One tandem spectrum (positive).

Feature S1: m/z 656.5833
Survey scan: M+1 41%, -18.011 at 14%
{"ions": [[439.3792,100,"C27H51O4+"],[57.0708,88,"C4H9+"],[411.3477,84,"C25H47O4+"],[95.0861,74,"C7H11+"],[383.3163,70,"C23H43O4+"],[495.4418,61,"C31H59O4+ (loss of C8H19NO2)"],[71.0863,59,"C5H11+"],[109.1017,53,"C8H13+"],[467.4106,52,"C29H55O4+ (loss of C10H23NO2)"],[85.1019,45,"C6H13+"],[127.1122,41,"C8H15O+"],[81.0706,39,"C6H9+"],[183.1747,28,"C12H23O+"],[83.0862,26,"C6H11+"],[155.1433,21,"C10H19O+"],[123.1172,21],[67.0551,21,"C5H7+"],[145.1226,18,"C8H17O2+"],[97.1018,16,"C7H13+"],[211.2061,13,"C14H27O+"],[96.9638,13],[137.1327,12,"C10H17+"],[69.0707,11,"C5H9+"],[201.1853,8,"C12H25O2+"],[173.1538,8,"C10H21O2+"],[239.2373,7,"C16H31O+"],[111.1174,7,"C8H15+"],[355.2840,5],[243.2319,4],[165.1638,4,"C12H21+"],[261.2423,4],[99.0809,4],[583.2477,4],[55.0550,3],[85.0654,3]]}
Result: [M+NH4]+ of TG 36:0, C39H74O6 (rule-based lipid annotation). tR 903 s. Collision energy 27.5.

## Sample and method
Organism or sample type: Homo sapiens
Acquired on: Thermo Q Exactive Orbitrap
Study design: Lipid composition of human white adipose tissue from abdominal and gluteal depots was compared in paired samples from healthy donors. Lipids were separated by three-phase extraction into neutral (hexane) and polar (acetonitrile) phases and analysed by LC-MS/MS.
Sample: clinical group: healthy; extract: hexane phase (neutral lipids); material: adipose tissue; sample source: Abdominal WAT; extraction phase: HEX
Dataset: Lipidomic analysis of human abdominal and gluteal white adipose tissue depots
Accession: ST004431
